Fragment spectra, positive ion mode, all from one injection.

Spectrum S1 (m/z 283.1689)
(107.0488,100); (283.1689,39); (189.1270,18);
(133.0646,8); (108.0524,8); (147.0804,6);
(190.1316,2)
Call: Ion formula C19H23O2+; adduct and structure open. Retention 252 s.
Peak formulas, by exact mass: m/z 107.0488 C7H7O+; m/z 133.0646 C9H9O+; m/z 147.0804 C10H11O+; m/z 189.1270 C13H17O+ (loss of C6H6O); m/z 283.1689 precursor

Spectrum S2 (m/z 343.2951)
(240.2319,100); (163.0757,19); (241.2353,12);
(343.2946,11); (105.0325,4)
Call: Ion formula C19H39N2O3+; adduct and structure open. Retention 270 s.
Peak formulas, by exact mass: m/z 105.0325 C7H5O+; m/z 163.0757 C10H11O2+; m/z 240.2319 C15H30NO+; m/z 343.2946 precursor

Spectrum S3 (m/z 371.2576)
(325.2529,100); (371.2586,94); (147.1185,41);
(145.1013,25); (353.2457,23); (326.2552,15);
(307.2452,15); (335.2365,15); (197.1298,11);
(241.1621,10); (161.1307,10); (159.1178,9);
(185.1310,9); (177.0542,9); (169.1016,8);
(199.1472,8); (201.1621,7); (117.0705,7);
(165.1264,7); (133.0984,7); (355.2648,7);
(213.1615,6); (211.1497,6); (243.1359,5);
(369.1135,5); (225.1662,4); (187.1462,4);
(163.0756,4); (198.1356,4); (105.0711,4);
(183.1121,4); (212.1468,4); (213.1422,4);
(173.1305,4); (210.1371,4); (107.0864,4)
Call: Ion formula C24H35O3+; adduct and structure open. Class: Steroids and steroid derivatives. Retention 301 s.
Peak formulas, by exact mass: m/z 117.0705 C9H9+; m/z 145.1013 C11H13+; m/z 163.0756 C10H11O2+; m/z 165.1264 C11H17O+; m/z 169.1016 C13H13+; m/z 177.0542 C10H9O3+; m/z 185.1310 C14H17+; m/z 199.1472 C15H19+; m/z 201.1621 C15H21+; m/z 325.2529 C23H33O+ (loss of CH2O2); m/z 335.2365 C24H31O+ (loss of 2 H2O); m/z 353.2457 C24H33O2+ (loss of H2O); m/z 371.2586 precursor
Structure candidates for C24H34O3 [M+H]+, most likely first: CC(CCC(=O)O)C1CCC2C3C=CC4C=CCCC4(C)C3CC(=O)C12C (in silico), p=0.10; 3-Oxo-5beta-chola-8(14),11-dien-24-oic Acid, CC(CCC(=O)O)C1CCC2=C3CCC4CC(=O)CCC4(C)C3C=CC21C, p=0.04; not listed, p=0.86

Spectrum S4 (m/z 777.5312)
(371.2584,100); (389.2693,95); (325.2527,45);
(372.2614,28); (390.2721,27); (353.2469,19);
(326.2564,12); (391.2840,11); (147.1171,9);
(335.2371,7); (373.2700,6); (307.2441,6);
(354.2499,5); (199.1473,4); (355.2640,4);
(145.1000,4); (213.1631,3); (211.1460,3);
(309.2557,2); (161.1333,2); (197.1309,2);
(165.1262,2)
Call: Ion formula C48H73O8+; adduct and structure open. Class: Steroids and steroid derivatives. Retention 300 s.
Peak formulas, by exact mass: m/z 147.1171 C11H15+; m/z 199.1473 C15H19+; m/z 325.2527 C23H33O+; m/z 335.2371 C24H31O+; m/z 353.2469 C24H33O2+; m/z 371.2584 C24H35O3+; m/z 389.2693 C24H37O4+; m/z 391.2840 C24H39O4+

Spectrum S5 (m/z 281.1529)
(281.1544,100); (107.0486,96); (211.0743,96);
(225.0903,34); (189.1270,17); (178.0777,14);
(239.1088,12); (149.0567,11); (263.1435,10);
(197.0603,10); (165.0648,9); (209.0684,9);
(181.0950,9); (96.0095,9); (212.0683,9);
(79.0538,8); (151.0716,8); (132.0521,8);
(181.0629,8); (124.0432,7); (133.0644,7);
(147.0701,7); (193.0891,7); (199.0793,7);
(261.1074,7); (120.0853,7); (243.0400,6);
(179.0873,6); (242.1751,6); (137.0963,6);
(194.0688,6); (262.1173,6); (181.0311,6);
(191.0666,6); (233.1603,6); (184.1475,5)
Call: Ion formula C19H21O2+; adduct and structure open. Retention 211 s.
Peak formulas, by exact mass: m/z 79.0538 C6H7+; m/z 107.0486 C7H7O+; m/z 133.0644 C9H9O+; m/z 137.0963 C9H13O+; m/z 178.0777 C14H10+•; m/z 189.1270 C13H17O+ (loss of C6H4O); m/z 211.0743 C14H11O2+ (loss of C5H10); m/z 225.0903 C15H13O2+ (loss of C4H8); m/z 263.1435 C19H19O+ (loss of H2O); m/z 281.1544 precursor
Structure candidates for C19H20O2 [M+H]+, most likely first: 4-O-Methylhonokiol, C=CCc1ccc(O)c(-c2ccc(OC)c(CC=C)c2)c1, p=0.29; 2-[5-[(E)-but-2-enyl]-2-hydroxyphenyl]-4-prop-2-enylphenol, C=CCc1ccc(O)c(-c2cc(CC=CC)ccc2O)c1, p=0.03; not listed, p=0.68

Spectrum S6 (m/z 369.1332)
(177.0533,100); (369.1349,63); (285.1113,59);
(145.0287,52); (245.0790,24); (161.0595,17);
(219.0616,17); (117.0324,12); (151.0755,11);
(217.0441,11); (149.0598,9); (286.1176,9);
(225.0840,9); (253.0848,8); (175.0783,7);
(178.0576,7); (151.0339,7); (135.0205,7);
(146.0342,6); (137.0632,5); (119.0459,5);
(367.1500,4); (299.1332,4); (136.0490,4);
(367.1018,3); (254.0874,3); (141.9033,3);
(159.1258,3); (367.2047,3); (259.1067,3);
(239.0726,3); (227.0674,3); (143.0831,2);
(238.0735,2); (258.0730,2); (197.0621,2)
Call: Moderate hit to curcumin, COc1cc(C=CC(=O)CC(=O)C=Cc2ccc(O)c(OC)c2)ccc1O; C21H20O6 as [M+H]+. The formula is firmer than the structure. Ambiguous: COc1ccc(C=CC(=O)CC(=O)C=Cc2cccc(O)c2OC)cc1O fits too. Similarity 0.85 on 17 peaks. Retention 295 s.
Peak formulas, by exact mass: m/z 117.0324 C8H5O+; m/z 145.0287 C9H5O2+; m/z 149.0598 C9H9O2+; m/z 151.0755 C9H11O2+; m/z 161.0595 C10H9O2+; m/z 177.0533 C10H9O3+; m/z 245.0790 C14H13O4+; m/z 253.0848 C16H13O3+; m/z 285.1113 C17H17O4+ (loss of C4H4O2); m/z 369.1349 precursor

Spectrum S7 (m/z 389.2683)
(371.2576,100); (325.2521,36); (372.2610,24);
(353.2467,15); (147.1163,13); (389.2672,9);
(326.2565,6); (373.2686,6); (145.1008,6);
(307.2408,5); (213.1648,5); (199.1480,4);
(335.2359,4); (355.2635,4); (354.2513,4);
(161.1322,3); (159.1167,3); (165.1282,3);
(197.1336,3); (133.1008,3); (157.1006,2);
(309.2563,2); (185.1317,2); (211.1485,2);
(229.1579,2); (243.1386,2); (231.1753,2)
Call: Ion formula C24H37O4+; adduct and structure open. Class: Steroids and steroid derivatives. Retention 301 s.
Peak formulas, by exact mass: m/z 145.1008 C11H13+; m/z 147.1163 C11H15+; m/z 199.1480 C15H19+; m/z 307.2408 C23H31+ (loss of CH6O4); m/z 325.2521 C23H33O+ (loss of CH2O2 + H2O); m/z 335.2359 C24H31O+ (loss of 3 H2O); m/z 353.2467 C24H33O2+ (loss of 2 H2O); m/z 371.2576 C24H35O3+ (loss of H2O); m/z 389.2672 precursor

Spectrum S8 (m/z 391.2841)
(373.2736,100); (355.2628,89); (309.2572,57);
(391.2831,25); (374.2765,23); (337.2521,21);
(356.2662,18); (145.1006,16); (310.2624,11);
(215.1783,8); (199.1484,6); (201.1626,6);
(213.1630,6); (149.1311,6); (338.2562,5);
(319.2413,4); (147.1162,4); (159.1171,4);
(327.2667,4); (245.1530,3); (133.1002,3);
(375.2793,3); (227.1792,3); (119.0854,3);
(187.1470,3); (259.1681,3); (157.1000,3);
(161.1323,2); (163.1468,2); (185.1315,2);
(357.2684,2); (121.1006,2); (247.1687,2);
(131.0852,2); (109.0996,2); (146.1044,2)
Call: C24H38O4, seen as [M+H]+. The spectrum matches 12-Ketolithocholic acid, CC(CCC(=O)O)C1CCC2C3CCC4CC(O)CCC4(C)C3CC(=O)C12C (MSI level 2). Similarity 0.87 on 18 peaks. Retention 297 s.
Peak formulas, by exact mass: m/z 145.1006 C11H13+; m/z 149.1311 C11H17+; m/z 161.1323 C12H17+; m/z 163.1468 C12H19+; m/z 199.1484 C15H19+; m/z 201.1626 C15H21+; m/z 213.1630 C16H21+; m/z 215.1783 C16H23+; m/z 227.1792 C17H23+; m/z 245.1530 C16H21O2+; m/z 247.1687 C16H23O2+; m/z 259.1681 C17H23O2+; m/z 309.2572 C23H33+ (loss of CH6O4); m/z 319.2413 C24H31+ (loss of H8O4); m/z 327.2667 C23H35O+ (loss of CH2O2 + H2O); m/z 337.2521 C24H33O+ (loss of 3 H2O); m/z 355.2628 C24H35O2+ (loss of 2 H2O); m/z 373.2736 C24H37O3+ (loss of H2O); m/z 391.2831 precursor

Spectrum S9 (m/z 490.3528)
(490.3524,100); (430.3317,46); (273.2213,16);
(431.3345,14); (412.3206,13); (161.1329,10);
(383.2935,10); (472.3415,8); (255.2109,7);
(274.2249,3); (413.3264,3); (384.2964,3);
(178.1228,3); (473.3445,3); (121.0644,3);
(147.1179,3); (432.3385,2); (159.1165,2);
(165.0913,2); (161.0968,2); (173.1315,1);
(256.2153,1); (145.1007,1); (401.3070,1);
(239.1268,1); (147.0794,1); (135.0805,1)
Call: C29H48NO5+; most likely C29H47NO5 as [M+H]+. No structure assigned. Class: Steroids and steroid derivatives. Retention 239 s.
Peak formulas, by exact mass: m/z 121.0644 C8H9O+; m/z 161.1329 C12H17+; m/z 178.1228 C11H16NO+; m/z 255.2109 C19H27+; m/z 273.2213 C19H29O+; m/z 383.2935 C26H39O2+; m/z 412.3206 C27H42NO2+ (loss of C2H6O3); m/z 430.3317 C27H44NO3+ (loss of C2H4O2); m/z 472.3415 C29H46NO4+ (loss of H2O); m/z 490.3524 precursor
Structure candidates for C29H47NO5 [M+H]+, most likely first: CC(=O)OC1CC(CO)CNC12OC1CC3C4CCC5CC(O)CCC5(C)C4CCC3(C)C1C2C (in silico), p=0.15; CC(=O)OC1CCC2(C)C(CCC3C2CCC2(C)C3CC3OC4(NCC(CO)CC4O)C(C)C32)C1 (in silico), p=0.03; not listed, p=0.82

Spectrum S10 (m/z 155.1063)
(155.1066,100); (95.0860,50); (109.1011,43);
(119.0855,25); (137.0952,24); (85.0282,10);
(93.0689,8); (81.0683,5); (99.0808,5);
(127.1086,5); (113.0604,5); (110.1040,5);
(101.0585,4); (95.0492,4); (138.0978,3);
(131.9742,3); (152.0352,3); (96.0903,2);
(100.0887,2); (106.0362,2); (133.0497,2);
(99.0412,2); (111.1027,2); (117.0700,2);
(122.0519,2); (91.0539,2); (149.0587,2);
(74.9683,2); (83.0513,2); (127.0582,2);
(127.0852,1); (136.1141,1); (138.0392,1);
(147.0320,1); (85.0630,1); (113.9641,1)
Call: C9H15O2+; most likely C9H14O2 as [M+H]+. No structure assigned. Retention 205 s.
Peak formulas, by exact mass: m/z 85.0282 C4H5O2+ (loss of C5H10); m/z 93.0689 C7H9+ (loss of C2H6O2); m/z 95.0492 C6H7O+ (loss of C3H8O); m/z 95.0860 C7H11+ (loss of C2H4O2); m/z 99.0808 C6H11O+ (loss of C3H4O); m/z 101.0585 C5H9O2+ (loss of C4H6); m/z 109.1011 C8H13+ (loss of CH2O2); m/z 119.0855 C9H11+ (loss of 2 H2O); m/z 137.0952 C9H13O+ (loss of H2O); m/z 155.1066 precursor
Structure candidates for C9H14O2 [M+H]+, most likely first: 5-pent-1-enyloxolan-2-one, CCCC=CC1CCC(=O)O1, p=0.14; 5-(3-methylbut-1-enyl)oxolan-2-one, CC(C)C=CC1CCC(=O)O1, p=0.04; not listed, p=0.82

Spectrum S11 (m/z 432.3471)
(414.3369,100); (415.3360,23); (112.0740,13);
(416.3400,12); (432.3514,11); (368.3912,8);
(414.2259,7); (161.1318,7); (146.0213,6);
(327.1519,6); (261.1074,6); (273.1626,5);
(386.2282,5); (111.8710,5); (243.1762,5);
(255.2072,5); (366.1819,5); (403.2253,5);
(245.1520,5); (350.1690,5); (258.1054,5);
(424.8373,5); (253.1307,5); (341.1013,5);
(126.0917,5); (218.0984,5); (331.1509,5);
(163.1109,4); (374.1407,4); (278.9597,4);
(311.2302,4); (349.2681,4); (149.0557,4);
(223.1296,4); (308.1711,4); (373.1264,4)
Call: Ion formula C27H46NO3+; adduct and structure open. Retention 231 s.
Peak formulas, by exact mass: m/z 126.0917 C7H12NO+; m/z 161.1318 C12H17+; m/z 163.1109 C11H15O+; m/z 245.1520 C16H21O2+; m/z 414.3369 C27H44NO2+ (loss of H2O)

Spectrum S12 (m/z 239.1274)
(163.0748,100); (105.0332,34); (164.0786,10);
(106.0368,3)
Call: C13H19O4+; most likely C13H18O4 as [M+H]+. No structure assigned. Retention 234 s.
Peak formulas, by exact mass: m/z 105.0332 C7H5O+; m/z 163.0748 C10H11O2+ (loss of C3H8O2)
Structure candidates for C13H18O4 [M+H]+, most likely first: 1-(2-hydroxypropoxy)propan-2-yl benzoate, CC(O)COCC(C)OC(=O)c1ccccc1, p=0.30; 3-(3-hydroxypropoxy)propyl benzoate, O=C(OCCCOCCCO)c1ccccc1, p=0.12; 2-(2-hydroxypropoxy)propyl benzoate, CC(O)COC(C)COC(=O)c1ccccc1, p=0.06; 1-(1-hydroxypropan-2-yloxy)propan-2-yl benzoate, CC(CO)OCC(C)OC(=O)c1ccccc1, p=0.06; 2-(1-hydroxypropan-2-yloxy)propyl benzoate, CC(CO)OC(C)COC(=O)c1ccccc1, p=0.03; not listed, p=0.43

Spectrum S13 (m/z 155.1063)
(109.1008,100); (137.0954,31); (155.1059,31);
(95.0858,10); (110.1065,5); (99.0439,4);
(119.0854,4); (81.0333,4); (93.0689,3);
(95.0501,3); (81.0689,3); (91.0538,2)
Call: C9H15O2+; most likely C9H14O2 as [M+H]+. No structure assigned. Retention 249 s.
Peak formulas, by exact mass: m/z 95.0858 C7H11+ (loss of C2H4O2); m/z 99.0439 C5H7O2+ (loss of C4H8); m/z 109.1008 C8H13+ (loss of CH2O2); m/z 137.0954 C9H13O+ (loss of H2O); m/z 155.1059 precursor
Structure candidates for C9H14O2 [M+H]+, most likely first: 2-nonen-4-olide, CCCCCC1C=CC(=O)O1, p=0.43; 2-butan-2-yl-2,3-dihydropyran-6-one, CCC(C)C1CC=CC(=O)O1, p=0.05; 2-butyl-3-methyl-2H-furan-5-one, CCCCC1OC(=O)C=C1C, p=0.03; not listed, p=0.49

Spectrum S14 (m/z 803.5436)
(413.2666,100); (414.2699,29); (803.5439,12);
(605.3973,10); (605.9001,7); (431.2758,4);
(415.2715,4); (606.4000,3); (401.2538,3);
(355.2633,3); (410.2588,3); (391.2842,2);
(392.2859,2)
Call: Ion formula C48H76NaO8+; adduct and structure open. Class: Steroids and steroid derivatives. Retention 296 s.
Peak formulas, by exact mass: m/z 605.3973 C33H58NaO8+; m/z 803.5439 precursor

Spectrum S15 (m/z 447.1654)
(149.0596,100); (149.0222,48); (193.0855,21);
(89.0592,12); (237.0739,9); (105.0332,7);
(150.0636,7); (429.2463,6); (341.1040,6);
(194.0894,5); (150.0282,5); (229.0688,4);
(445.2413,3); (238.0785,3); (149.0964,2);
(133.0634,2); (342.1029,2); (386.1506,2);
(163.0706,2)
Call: C23H27O9+; most likely C23H26O9 as [M+H]+. No structure assigned. Retention 266 s.
Peak formulas, by exact mass: m/z 89.0592 C4H9O2+; m/z 105.0332 C7H5O+; m/z 149.0222 C8H5O3+; m/z 149.0596 C9H9O2+; m/z 193.0855 C11H13O3+; m/z 237.0739 C12H13O5+
Structure candidates for C23H26O9 [M+H]+, most likely first: O=C(OCCOCCOC(=O)c1ccccc1C(=O)OCCOCCO)c1ccccc1 (in silico), p=0.22; not listed, p=0.78

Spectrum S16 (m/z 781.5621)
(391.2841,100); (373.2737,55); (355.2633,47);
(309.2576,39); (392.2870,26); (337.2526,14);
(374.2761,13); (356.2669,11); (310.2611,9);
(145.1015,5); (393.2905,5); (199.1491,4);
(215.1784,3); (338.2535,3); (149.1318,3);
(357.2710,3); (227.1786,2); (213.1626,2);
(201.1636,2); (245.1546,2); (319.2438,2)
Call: Ion formula C48H77O8+; adduct and structure open. Class: Steroids and steroid derivatives. Retention 296 s.
Peak formulas, by exact mass: m/z 145.1015 C11H13+; m/z 309.2576 C23H33+; m/z 337.2526 C24H33O+; m/z 355.2633 C24H35O2+; m/z 373.2737 C24H37O3+; m/z 391.2841 C24H39O4+

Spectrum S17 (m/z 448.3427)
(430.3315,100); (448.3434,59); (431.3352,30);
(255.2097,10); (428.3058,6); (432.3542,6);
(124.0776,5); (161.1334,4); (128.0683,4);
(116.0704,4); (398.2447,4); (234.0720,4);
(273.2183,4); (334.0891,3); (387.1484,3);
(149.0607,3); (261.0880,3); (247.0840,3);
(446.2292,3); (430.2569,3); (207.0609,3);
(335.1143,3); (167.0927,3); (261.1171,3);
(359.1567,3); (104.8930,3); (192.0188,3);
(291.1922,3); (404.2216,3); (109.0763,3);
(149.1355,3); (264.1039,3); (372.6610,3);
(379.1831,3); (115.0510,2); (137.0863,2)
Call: Ion formula C27H46NO4+; adduct and structure open. Class: Steroids and steroid derivatives. Retention 205 s.
Peak formulas, by exact mass: m/z 255.2097 C19H27+; m/z 430.3315 C27H44NO3+ (loss of H2O); m/z 448.3434 precursor

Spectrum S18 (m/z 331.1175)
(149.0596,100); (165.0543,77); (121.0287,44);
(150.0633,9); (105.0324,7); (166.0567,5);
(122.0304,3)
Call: C18H19O6+; most likely C18H18O6 as [M+H]+. No structure assigned. Class: Benzene and substituted derivatives. Retention 268 s.
Peak formulas, by exact mass: m/z 105.0324 C7H5O+; m/z 121.0287 C7H5O2+; m/z 149.0596 C9H9O2+; m/z 165.0543 C9H9O3+
Structure candidates for C18H18O6 [M+H]+, most likely first: O=C(OCCOCCOC(=O)c1ccc(O)cc1)c1ccccc1 (in silico), p=0.15; O=C(OCCOCCOC(=O)c1ccccc1O)c1ccccc1 (in silico), p=0.03; not listed, p=0.82

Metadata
Species: Homo sapiens
Acquired on: maXis
Preparation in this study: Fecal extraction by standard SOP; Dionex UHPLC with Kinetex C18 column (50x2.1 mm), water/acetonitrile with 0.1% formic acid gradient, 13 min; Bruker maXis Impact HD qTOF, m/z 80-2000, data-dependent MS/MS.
Sample: material: feces
Title: Danone fermentation study
Keywords: fecal, fermentation, fermented foods
Repository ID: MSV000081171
